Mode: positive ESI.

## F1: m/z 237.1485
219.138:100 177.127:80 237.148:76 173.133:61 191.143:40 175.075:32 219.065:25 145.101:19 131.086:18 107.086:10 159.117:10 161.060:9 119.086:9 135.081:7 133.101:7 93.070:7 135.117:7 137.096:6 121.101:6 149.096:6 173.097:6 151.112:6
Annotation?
Composition C14H21O3+; not identified further. RT = 347 s.
Annotated peaks: 237.148 precursor; 219.138 C14H19O2+ (loss of H2O); 191.143 C13H19O+ (loss of CH2O2); 177.127 C12H17O+ (loss of C2H4O2); 175.075 C11H11O2+ (loss of C3H10O); 173.133 C13H17+ (loss of CH2O2 + H2O); 173.097 C12H13O+ (loss of C2H8O2); 159.117 C12H15+ (loss of C2H6O3); 151.112 C10H15O+ (loss of C4H6O2); 149.096 C10H13O+ (loss of C4H8O2); 145.101 C11H13+ (loss of C3H8O3); 137.096 C9H13O+; 135.117 C10H15+; 135.081 C9H11O+; 133.101 C10H13+; 131.086 C10H11+; 121.101 C9H13+; 119.086 C9H11+; 107.086 C8H11+; 93.070 C7H9+

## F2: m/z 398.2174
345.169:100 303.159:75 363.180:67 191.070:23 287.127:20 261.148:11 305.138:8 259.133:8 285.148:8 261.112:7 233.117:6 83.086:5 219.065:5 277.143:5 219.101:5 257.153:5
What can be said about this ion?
Ion C20H32NO7+, likely [M+NH4]+ of C20H28O7; structure open. RT = 348 s.
Annotated peaks: 363.180 C20H27O6+ (loss of H2O + NH3); 345.169 C20H25O5+ (loss of 2 H2O + NH3); 305.138 C17H21O5+ (loss of C3H11NO2); 303.159 C18H23O4+ (loss of C2H9NO3); 287.127 C17H19O4+; 285.148 C18H21O3+; 277.143 C16H21O4+; 261.148 C16H21O3+; 257.153 C17H21O2+; 233.117 C14H17O3+; 191.070 C11H11O3+; 83.086 C6H11+

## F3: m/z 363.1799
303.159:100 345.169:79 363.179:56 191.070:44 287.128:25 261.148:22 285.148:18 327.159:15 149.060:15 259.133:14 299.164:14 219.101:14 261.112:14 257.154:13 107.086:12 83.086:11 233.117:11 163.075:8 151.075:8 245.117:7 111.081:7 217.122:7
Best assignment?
Composition C20H27O6+; not identified further. RT = 350 s.
Annotated peaks: 363.179 precursor; 345.169 C20H25O5+ (loss of H2O); 327.159 C20H23O4+ (loss of 2 H2O); 303.159 C18H23O4+ (loss of C2H4O2); 299.164 C19H23O3+ (loss of CH2O2 + H2O); 287.128 C17H19O4+ (loss of C3H8O2); 285.148 C18H21O3+ (loss of C2H6O3); 261.148 C16H21O3+; 261.112 C15H17O4+; 259.133 C16H19O3+; 257.154 C17H21O2+; 245.117 C15H17O3+; 233.117 C14H17O3+; 219.101 C13H15O3+; 217.122 C14H17O2+; 191.070 C11H11O3+; 163.075 C10H11O2+; 151.075 C9H11O2+; 149.060 C9H9O2+; 111.081 C7H11O+; 107.086 C8H11+; 83.086 C6H11+

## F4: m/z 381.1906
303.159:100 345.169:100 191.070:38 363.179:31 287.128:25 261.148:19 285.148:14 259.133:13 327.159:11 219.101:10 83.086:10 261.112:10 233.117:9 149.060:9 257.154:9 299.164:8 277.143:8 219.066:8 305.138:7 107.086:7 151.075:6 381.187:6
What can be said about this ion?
Ion C20H29O7+, likely [M+H]+ of C20H28O7; structure open. RT = 351 s.
Annotated peaks: 381.187 precursor; 345.169 C20H25O5+ (loss of 2 H2O); 327.159 C20H23O4+ (loss of 3 H2O); 305.138 C17H21O5+ (loss of C3H8O2); 303.159 C18H23O4+ (loss of C2H6O3); 299.164 C19H23O3+ (loss of CH6O4); 287.128 C17H19O4+ (loss of C3H10O3); 285.148 C18H21O3+ (loss of C2H8O4); 277.143 C16H21O4+; 261.148 C16H21O3+; 261.112 C15H17O4+; 259.133 C16H19O3+; 257.154 C17H21O2+; 233.117 C14H17O3+; 219.101 C13H15O3+; 219.066 C12H11O4+; 191.070 C11H11O3+; 151.075 C9H11O2+; 149.060 C9H9O2+; 107.086 C8H11+; 83.086 C6H11+

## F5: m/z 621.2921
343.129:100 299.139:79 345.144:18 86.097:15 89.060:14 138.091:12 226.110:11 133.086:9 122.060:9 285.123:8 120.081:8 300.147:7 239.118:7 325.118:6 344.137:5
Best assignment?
Ion C33H41N4O8+, likely [M+H]+ of C33H40N4O8; structure open. Class: Tetrapyrroles and derivatives. RT = 352 s.
Annotated peaks: 345.144 C18H21N2O5+; 343.129 C18H19N2O5+; 325.118 C18H17N2O4+; 299.139 C17H19N2O3+; 285.123 C16H17N2O3+; 239.118 C15H15N2O+; 226.110 C14H14N2O+•; 138.091 C8H12NO+; 122.060 C7H8NO+; 120.081 C8H10N+; 86.097 C5H12N+
Candidates for C33H40N4O8 [M+H]+, with the chance of each: C=CC1=C(C)C(=O)NC1(O)Cc1[nH]c(Cc2[nH]c3c(c2C)C(=O)CC3=C2NC(C(=O)O)C(C)C2CCC(=O)O)c(CC)c1CO, p=16%; C=CC1=C(C)C(=O)NC1(O)Cc1[nH]c(Cc2[nH]c3c(c2C)C(=O)CC3=C2NC(CC(=O)O)C(C)C2CC(=O)O)c(CC)c1CO, p=4%; something else, p=80%

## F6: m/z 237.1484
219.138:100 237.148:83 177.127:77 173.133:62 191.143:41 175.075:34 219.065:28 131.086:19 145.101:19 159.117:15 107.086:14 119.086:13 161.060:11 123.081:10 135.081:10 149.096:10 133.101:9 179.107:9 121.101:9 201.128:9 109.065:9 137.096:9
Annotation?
Composition C14H21O3+; not identified further. RT = 354 s.
Annotated peaks: 237.148 precursor; 219.138 C14H19O2+ (loss of H2O); 201.128 C14H17O+ (loss of 2 H2O); 191.143 C13H19O+ (loss of CH2O2); 179.107 C11H15O2+ (loss of C3H6O); 177.127 C12H17O+ (loss of C2H4O2); 175.075 C11H11O2+ (loss of C3H10O); 173.133 C13H17+ (loss of CH2O2 + H2O); 159.117 C12H15+ (loss of C2H6O3); 149.096 C10H13O+ (loss of C4H8O2); 145.101 C11H13+ (loss of C3H8O3); 137.096 C9H13O+; 135.081 C9H11O+; 133.101 C10H13+; 131.086 C10H11+; 123.081 C8H11O+; 121.101 C9H13+; 119.086 C9H11+; 109.065 C7H9O+; 107.086 C8H11+

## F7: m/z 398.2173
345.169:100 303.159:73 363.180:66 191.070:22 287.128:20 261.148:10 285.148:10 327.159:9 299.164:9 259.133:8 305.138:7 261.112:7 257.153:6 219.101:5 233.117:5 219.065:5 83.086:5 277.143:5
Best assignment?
Ion C20H32NO7+, likely [M+NH4]+ of C20H28O7; structure open. RT = 354 s.
Annotated peaks: 363.180 C20H27O6+ (loss of H2O + NH3); 345.169 C20H25O5+ (loss of 2 H2O + NH3); 327.159 C20H23O4+ (loss of H9NO3); 305.138 C17H21O5+ (loss of C3H11NO2); 303.159 C18H23O4+ (loss of C2H9NO3); 299.164 C19H23O3+ (loss of CH9NO4); 287.128 C17H19O4+; 285.148 C18H21O3+; 277.143 C16H21O4+; 261.148 C16H21O3+; 257.153 C17H21O2+; 233.117 C14H17O3+; 219.101 C13H15O3+; 191.070 C11H11O3+; 83.086 C6H11+

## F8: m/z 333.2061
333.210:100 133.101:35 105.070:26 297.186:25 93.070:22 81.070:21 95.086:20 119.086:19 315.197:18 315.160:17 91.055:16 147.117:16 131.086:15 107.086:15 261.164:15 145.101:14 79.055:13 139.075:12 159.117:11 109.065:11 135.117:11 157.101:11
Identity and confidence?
Tentative: 5-[2-(furan-3-yl)ethyl]-8a-(hydroxymethyl)-5,6-dimethyl-3,4,4a,6,7,8-hexahydronaphthalene-1-carboxylic acid (C20H28O4, [M+H]+), CC1CCC2(CO)C(C(=O)O)=CCCC2C1(C)CCc1ccoc1, or a close isomer. (Prenol lipids). RT = 355 s.
Annotated peaks: 333.210 precursor; 297.186 C20H25O2+ (loss of 2 H2O); 159.117 C12H15+; 157.101 C12H13+; 147.117 C11H15+; 145.101 C11H13+; 139.075 C8H11O2+; 135.117 C10H15+; 133.101 C10H13+; 131.086 C10H11+; 119.086 C9H11+; 107.086 C8H11+; 105.070 C8H9+; 95.086 C7H11+; 93.070 C7H9+; 91.055 C7H7+; 81.070 C6H9+; 79.055 C6H7+

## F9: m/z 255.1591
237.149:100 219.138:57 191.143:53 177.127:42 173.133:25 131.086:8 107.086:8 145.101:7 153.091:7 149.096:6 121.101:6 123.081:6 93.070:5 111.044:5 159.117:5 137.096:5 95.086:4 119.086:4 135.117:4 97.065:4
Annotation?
Ion C14H23O4+, likely [M+H]+ of C14H22O4; structure open. RT = 355 s.
Annotated peaks: 237.149 C14H21O3+ (loss of H2O); 219.138 C14H19O2+ (loss of 2 H2O); 191.143 C13H19O+ (loss of CH2O2 + H2O); 177.127 C12H17O+ (loss of C2H6O3); 173.133 C13H17+ (loss of CH6O4); 159.117 C12H15+ (loss of C2H8O4); 153.091 C9H13O2+; 149.096 C10H13O+; 145.101 C11H13+; 137.096 C9H13O+; 135.117 C10H15+; 131.086 C10H11+; 123.081 C8H11O+; 121.101 C9H13+; 119.086 C9H11+; 111.044 C6H7O2+; 107.086 C8H11+; 97.065 C6H9O+; 95.086 C7H11+; 93.070 C7H9+

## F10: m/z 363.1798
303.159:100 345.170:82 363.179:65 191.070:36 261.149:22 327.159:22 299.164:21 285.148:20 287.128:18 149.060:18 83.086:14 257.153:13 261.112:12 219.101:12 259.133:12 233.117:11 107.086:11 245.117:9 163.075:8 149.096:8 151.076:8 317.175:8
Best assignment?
Composition C20H27O6+; not identified further. RT = 356 s.
Annotated peaks: 363.179 precursor; 345.170 C20H25O5+ (loss of H2O); 327.159 C20H23O4+ (loss of 2 H2O); 317.175 C19H25O4+ (loss of CH2O2); 303.159 C18H23O4+ (loss of C2H4O2); 299.164 C19H23O3+ (loss of CH2O2 + H2O); 287.128 C17H19O4+ (loss of C3H8O2); 285.148 C18H21O3+ (loss of C2H6O3); 261.149 C16H21O3+; 261.112 C15H17O4+; 259.133 C16H19O3+; 257.153 C17H21O2+; 245.117 C15H17O3+; 233.117 C14H17O3+; 219.101 C13H15O3+; 191.070 C11H11O3+; 163.075 C10H11O2+; 151.076 C9H11O2+; 149.096 C10H13O+; 149.060 C9H9O2+; 107.086 C8H11+; 83.086 C6H11+

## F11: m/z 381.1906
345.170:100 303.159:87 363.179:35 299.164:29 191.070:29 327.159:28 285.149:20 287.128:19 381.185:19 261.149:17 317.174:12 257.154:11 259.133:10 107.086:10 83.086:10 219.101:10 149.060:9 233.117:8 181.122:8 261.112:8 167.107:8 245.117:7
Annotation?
Ion C20H29O7+, likely [M+H]+ of C20H28O7; structure open. RT = 357 s.
Annotated peaks: 345.170 C20H25O5+ (loss of 2 H2O); 327.159 C20H23O4+ (loss of 3 H2O); 317.174 C19H25O4+ (loss of CH2O2 + H2O); 303.159 C18H23O4+ (loss of C2H6O3); 299.164 C19H23O3+ (loss of CH6O4); 287.128 C17H19O4+ (loss of C3H10O3); 285.149 C18H21O3+ (loss of C2H8O4); 261.149 C16H21O3+; 261.112 C15H17O4+; 259.133 C16H19O3+; 257.154 C17H21O2+; 245.117 C15H17O3+; 233.117 C14H17O3+; 219.101 C13H15O3+; 191.070 C11H11O3+; 181.122 C11H17O2+; 167.107 C10H15O2+; 149.060 C9H9O2+; 107.086 C8H11+; 83.086 C6H11+

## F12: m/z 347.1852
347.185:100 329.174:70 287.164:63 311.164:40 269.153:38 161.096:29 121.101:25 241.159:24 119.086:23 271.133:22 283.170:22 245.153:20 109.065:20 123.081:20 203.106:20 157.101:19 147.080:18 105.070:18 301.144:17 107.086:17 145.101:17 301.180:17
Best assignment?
The ion is best explained as C20H27O5+. RT = 359 s.
Annotated peaks: 347.185 precursor; 329.174 C20H25O4+ (loss of H2O); 311.164 C20H23O3+ (loss of 2 H2O); 301.180 C19H25O3+ (loss of CH2O2); 301.144 C18H21O4+ (loss of C2H6O); 287.164 C18H23O3+ (loss of C2H4O2); 283.170 C19H23O2+ (loss of CH2O2 + H2O); 271.133 C17H19O3+ (loss of C3H8O2); 269.153 C18H21O2+ (loss of C2H6O3); 245.153 C16H21O2+; 241.159 C17H21O+; 203.106 C13H15O2+; 161.096 C11H13O+; 157.101 C12H13+; 147.080 C10H11O+; 145.101 C11H13+; 123.081 C8H11O+; 121.101 C9H13+; 119.086 C9H11+; 109.065 C7H9O+; 107.086 C8H11+; 105.070 C8H9+

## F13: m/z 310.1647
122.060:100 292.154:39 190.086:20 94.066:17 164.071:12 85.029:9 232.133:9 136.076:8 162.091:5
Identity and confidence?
Composition C16H24NO5+; not identified further. RT = 360 s.
Annotated peaks: 292.154 C16H22NO4+ (loss of H2O); 232.133 C14H18NO2+ (loss of C2H6O3); 190.086 C11H12NO2+; 164.071 C9H10NO2+; 162.091 C10H12NO+; 136.076 C8H10NO+; 122.060 C7H8NO+; 94.066 C6H8N+; 85.029 C4H5O2+

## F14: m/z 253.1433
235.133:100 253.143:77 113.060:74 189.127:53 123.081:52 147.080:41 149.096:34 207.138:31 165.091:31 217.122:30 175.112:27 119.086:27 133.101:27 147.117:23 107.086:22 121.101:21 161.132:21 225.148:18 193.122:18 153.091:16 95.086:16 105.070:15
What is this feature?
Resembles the [M+H-H2O]+ spectrum of artemisinin (CC1CCC2C(C)C(=O)OC3OC4(C)CCC1C32OO4, m/z 265.1434); the precursor differs by -C. That gives C14H21O4+. The scaffold is a hypothesis. RT = 362 s.
Annotated peaks: 253.143 precursor; 235.133 C14H19O3+ (loss of H2O); 225.148 C13H21O3+ (loss of CO); 217.122 C14H17O2+ (loss of 2 H2O); 207.138 C13H19O2+ (loss of CH2O2); 193.122 C12H17O2+ (loss of C2H4O2); 189.127 C13H17O+ (loss of CH2O2 + H2O); 175.112 C12H15O+ (loss of C2H6O3); 165.091 C10H13O2+ (loss of C4H8O2); 161.132 C12H17+ (loss of C2H4O4); 153.091 C9H13O2+; 149.096 C10H13O+; 147.117 C11H15+; 147.080 C10H11O+; 133.101 C10H13+; 123.081 C8H11O+; 121.101 C9H13+; 119.086 C9H11+; 113.060 C6H9O2+; 107.086 C8H11+; 105.070 C8H9+; 95.086 C7H11+

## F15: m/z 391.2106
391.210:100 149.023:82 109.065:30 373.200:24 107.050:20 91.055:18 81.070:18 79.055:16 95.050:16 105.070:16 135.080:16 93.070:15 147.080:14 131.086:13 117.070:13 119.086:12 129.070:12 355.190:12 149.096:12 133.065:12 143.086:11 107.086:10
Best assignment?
Precursor ion composition C22H31O6+; no structure assigned. RT = 364 s.
Annotated peaks: 391.210 precursor; 355.190 C22H27O4+ (loss of 2 H2O); 149.096 C10H13O+; 149.023 C8H5O3+; 147.080 C10H11O+; 143.086 C11H11+; 135.080 C9H11O+; 133.065 C9H9O+; 131.086 C10H11+; 129.070 C10H9+; 119.086 C9H11+; 117.070 C9H9+; 109.065 C7H9O+; 107.086 C8H11+; 107.050 C7H7O+; 105.070 C8H9+; 95.050 C6H7O+; 93.070 C7H9+; 91.055 C7H7+; 81.070 C6H9+; 79.055 C6H7+

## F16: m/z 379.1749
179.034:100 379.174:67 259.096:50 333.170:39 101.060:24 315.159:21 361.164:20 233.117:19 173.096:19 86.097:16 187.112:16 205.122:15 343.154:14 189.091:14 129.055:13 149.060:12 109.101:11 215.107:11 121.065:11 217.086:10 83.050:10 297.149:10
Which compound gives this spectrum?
C20H27O7+ fits the precursor and fragments; [M+H]+ of C20H26O7. Structure not assigned. RT = 366 s.
Annotated peaks: 379.174 precursor; 343.154 C20H23O5+ (loss of 2 H2O); 333.170 C19H25O5+ (loss of CH2O2); 315.159 C19H23O4+ (loss of CH2O2 + H2O); 297.149 C19H21O3+ (loss of CH6O4); 259.096 C15H15O4+; 233.117 C14H17O3+; 217.086 C13H13O3+; 215.107 C14H15O2+; 205.122 C13H17O2+; 189.091 C12H13O2+; 187.112 C13H15O+; 179.034 C9H7O4+; 173.096 C12H13O+; 149.060 C9H9O2+; 129.055 C6H9O3+; 121.065 C8H9O+; 109.101 C8H13+; 101.060 C5H9O2+; 83.050 C5H7O+

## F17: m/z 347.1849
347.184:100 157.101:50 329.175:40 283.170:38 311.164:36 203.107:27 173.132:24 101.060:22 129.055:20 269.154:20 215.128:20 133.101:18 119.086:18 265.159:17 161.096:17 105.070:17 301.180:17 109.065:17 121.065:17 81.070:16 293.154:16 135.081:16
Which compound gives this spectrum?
Composition C20H27O5+; not identified further. RT = 368 s.
Annotated peaks: 347.184 precursor; 329.175 C20H25O4+ (loss of H2O); 311.164 C20H23O3+ (loss of 2 H2O); 301.180 C19H25O3+ (loss of CH2O2); 293.154 C20H21O2+ (loss of 3 H2O); 283.170 C19H23O2+ (loss of CH2O2 + H2O); 269.154 C18H21O2+ (loss of C2H6O3); 265.159 C19H21O+ (loss of CH6O4); 215.128 C11H19O4+; 203.107 C13H15O2+; 173.132 C13H17+; 161.096 C11H13O+; 157.101 C12H13+; 135.081 C9H11O+; 133.101 C10H13+; 129.055 C6H9O3+; 121.065 C8H9O+; 119.086 C9H11+; 109.065 C7H9O+; 105.070 C8H9+; 101.060 C5H9O2+; 81.070 C6H9+

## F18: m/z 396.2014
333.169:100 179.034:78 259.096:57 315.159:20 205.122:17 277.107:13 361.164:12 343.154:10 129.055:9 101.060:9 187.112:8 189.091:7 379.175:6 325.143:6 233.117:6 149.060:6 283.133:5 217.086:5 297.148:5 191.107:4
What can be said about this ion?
Ion C20H30NO7+, likely [M+NH4]+ of C20H26O7; structure open. RT = 369 s.
Annotated peaks: 379.175 C20H27O7+ (loss of NH3); 361.164 C20H25O6+ (loss of H2O + NH3); 343.154 C20H23O5+ (loss of 2 H2O + NH3); 333.169 C19H25O5+ (loss of CH5NO2); 325.143 C20H21O4+ (loss of H9NO3); 315.159 C19H23O4+ (loss of CH7NO3); 297.148 C19H21O3+ (loss of CH9NO4); 283.133 C18H19O3+; 277.107 C15H17O5+; 233.117 C14H17O3+; 217.086 C13H13O3+; 205.122 C13H17O2+; 191.107 C12H15O2+; 189.091 C12H13O2+; 187.112 C13H15O+; 179.034 C9H7O4+; 149.060 C9H9O2+; 129.055 C6H9O3+; 101.060 C5H9O2+

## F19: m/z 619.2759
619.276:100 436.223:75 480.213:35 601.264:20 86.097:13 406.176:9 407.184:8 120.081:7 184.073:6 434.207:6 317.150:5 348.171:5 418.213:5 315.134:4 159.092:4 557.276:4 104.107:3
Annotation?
Ion C33H39N4O8+, likely [M+H]+ of C33H38N4O8; structure open. Class: Tetrapyrroles and derivatives. RT = 369 s.
Annotated peaks: 619.276 precursor; 601.264 C33H37N4O7+ (loss of H2O); 557.276 C32H37N4O5+ (loss of CH2O3); 480.213 C26H30N3O6+; 436.223 C25H30N3O4+; 434.207 C25H28N3O4+; 418.213 C25H28N3O3+; 407.184 C23H25N3O4+•; 406.176 C23H24N3O4+; 348.171 C21H22N3O2+; 317.150 C17H21N2O4+; 315.134 C17H19N2O4+; 159.092 C10H11N2+; 120.081 C8H10N+; 104.107 C5H14NO+; 86.097 C5H12N+

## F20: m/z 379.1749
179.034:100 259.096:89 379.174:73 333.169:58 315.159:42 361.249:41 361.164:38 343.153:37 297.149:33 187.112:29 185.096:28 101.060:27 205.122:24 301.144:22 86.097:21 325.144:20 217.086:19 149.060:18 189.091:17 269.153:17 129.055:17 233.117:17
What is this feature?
Ion C20H27O7+; neutral C20H26O7, RDBE 8; structure open. RT = 373 s.
Annotated peaks: 379.174 precursor; 361.164 C20H25O6+ (loss of H2O); 343.153 C20H23O5+ (loss of 2 H2O); 333.169 C19H25O5+ (loss of CH2O2); 325.144 C20H21O4+ (loss of 3 H2O); 315.159 C19H23O4+ (loss of CH2O2 + H2O); 301.144 C18H21O4+ (loss of C2H6O3); 297.149 C19H21O3+ (loss of CH6O4); 269.153 C18H21O2+; 259.096 C15H15O4+; 233.117 C14H17O3+; 217.086 C13H13O3+; 205.122 C13H17O2+; 189.091 C12H13O2+; 187.112 C13H15O+; 185.096 C13H13O+; 179.034 C9H7O4+; 149.060 C9H9O2+; 129.055 C6H9O3+; 101.060 C5H9O2+

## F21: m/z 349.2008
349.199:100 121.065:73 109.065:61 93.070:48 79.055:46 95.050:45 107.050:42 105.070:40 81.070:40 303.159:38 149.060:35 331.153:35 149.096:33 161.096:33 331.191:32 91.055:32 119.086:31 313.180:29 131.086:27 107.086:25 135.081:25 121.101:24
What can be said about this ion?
Level 4: C20H29O5+. RT = 374 s.
Annotated peaks: 349.199 precursor; 331.191 C20H27O4+ (loss of H2O); 313.180 C20H25O3+ (loss of 2 H2O); 303.159 C18H23O4+ (loss of C2H6O); 161.096 C11H13O+; 149.096 C10H13O+; 149.060 C9H9O2+; 135.081 C9H11O+; 131.086 C10H11+; 121.101 C9H13+; 121.065 C8H9O+; 119.086 C9H11+; 109.065 C7H9O+; 107.086 C8H11+; 107.050 C7H7O+; 105.070 C8H9+; 95.050 C6H7O+; 93.070 C7H9+; 91.055 C7H7+; 81.070 C6H9+; 79.055 C6H7+

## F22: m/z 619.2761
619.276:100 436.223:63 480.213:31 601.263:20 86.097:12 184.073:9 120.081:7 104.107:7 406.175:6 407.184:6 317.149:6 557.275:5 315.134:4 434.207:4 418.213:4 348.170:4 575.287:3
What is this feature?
Ion C33H39N4O8+, likely [M+H]+ of C33H38N4O8; structure open. Class: Tetrapyrroles and derivatives. RT = 374 s.
Annotated peaks: 619.276 precursor; 575.287 C32H39N4O6+ (loss of CO2); 557.275 C32H37N4O5+ (loss of CH2O3); 480.213 C26H30N3O6+; 436.223 C25H30N3O4+; 434.207 C25H28N3O4+; 418.213 C25H28N3O3+; 406.175 C23H24N3O4+; 348.170 C21H22N3O2+; 317.149 C17H21N2O4+; 315.134 C17H19N2O4+; 184.073 C9H12O4+•; 120.081 C8H10N+; 104.107 C5H14NO+; 86.097 C5H12N+

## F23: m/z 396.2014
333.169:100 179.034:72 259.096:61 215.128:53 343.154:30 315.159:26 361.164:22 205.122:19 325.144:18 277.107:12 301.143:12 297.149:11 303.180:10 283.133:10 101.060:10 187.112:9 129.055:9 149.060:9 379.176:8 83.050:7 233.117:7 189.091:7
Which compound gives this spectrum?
Composition C20H30NO7+; not identified further. RT = 375 s.
Annotated peaks: 379.176 C20H27O7+ (loss of NH3); 361.164 C20H25O6+ (loss of H2O + NH3); 343.154 C20H23O5+ (loss of 2 H2O + NH3); 333.169 C19H25O5+ (loss of CH5NO2); 325.144 C20H21O4+ (loss of H9NO3); 315.159 C19H23O4+ (loss of CH7NO3); 303.180 C15H27O6+ (loss of C5H3NO); 301.143 C18H21O4+ (loss of C2H9NO3); 297.149 C19H21O3+ (loss of CH9NO4); 283.133 C18H19O3+; 277.107 C15H17O5+; 233.117 C14H17O3+; 215.128 C11H19O4+; 205.122 C13H17O2+; 189.091 C12H13O2+; 187.112 C13H15O+; 179.034 C9H7O4+; 149.060 C9H9O2+; 129.055 C6H9O3+; 101.060 C5H9O2+; 83.050 C5H7O+

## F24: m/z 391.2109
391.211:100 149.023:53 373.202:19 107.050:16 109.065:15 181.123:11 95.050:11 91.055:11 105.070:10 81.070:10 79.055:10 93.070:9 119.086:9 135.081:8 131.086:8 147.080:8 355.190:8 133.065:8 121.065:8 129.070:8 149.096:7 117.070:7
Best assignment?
Composition C22H31O6+; not identified further. This ion alone may not settle the call. RT = 377 s.
Annotated peaks: 391.211 precursor; 373.202 C22H29O5+ (loss of H2O); 355.190 C22H27O4+ (loss of 2 H2O); 181.123 C11H17O2+; 149.096 C10H13O+; 149.023 C8H5O3+; 147.080 C10H11O+; 135.081 C9H11O+; 133.065 C9H9O+; 131.086 C10H11+; 129.070 C10H9+; 121.065 C8H9O+; 119.086 C9H11+; 117.070 C9H9+; 109.065 C7H9O+; 107.050 C7H7O+; 105.070 C8H9+; 95.050 C6H7O+; 93.070 C7H9+; 91.055 C7H7+; 81.070 C6H9+; 79.055 C6H7+

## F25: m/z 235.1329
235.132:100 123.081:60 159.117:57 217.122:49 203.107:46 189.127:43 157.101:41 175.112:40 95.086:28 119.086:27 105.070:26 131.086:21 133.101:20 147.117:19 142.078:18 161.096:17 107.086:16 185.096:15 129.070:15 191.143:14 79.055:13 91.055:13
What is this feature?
Composition C14H19O3+; not identified further. RT = 377 s.
Annotated peaks: 235.132 precursor; 217.122 C14H17O2+ (loss of H2O); 203.107 C13H15O2+ (loss of CH4O); 191.143 C13H19O+ (loss of CO2); 189.127 C13H17O+ (loss of CH2O2); 185.096 C13H13O+ (loss of CH6O2); 175.112 C12H15O+ (loss of C2H4O2); 161.096 C11H13O+ (loss of C3H6O2); 159.117 C12H15+ (loss of C2H4O3); 157.101 C12H13+ (loss of C2H6O3); 147.117 C11H15+ (loss of C3H4O3); 142.078 C11H10+•; 133.101 C10H13+; 131.086 C10H11+; 129.070 C10H9+; 123.081 C8H11O+; 119.086 C9H11+; 107.086 C8H11+; 105.070 C8H9+; 95.086 C7H11+; 91.055 C7H7+; 79.055 C6H7+

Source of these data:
Species named by the depositors: Lingulodinium
Acquired on: Q Exactive
Run details: material: seawater dissolved organic matter (PPL extracted); method: positive mode; setting: coastal pier, red tide bloom
Project: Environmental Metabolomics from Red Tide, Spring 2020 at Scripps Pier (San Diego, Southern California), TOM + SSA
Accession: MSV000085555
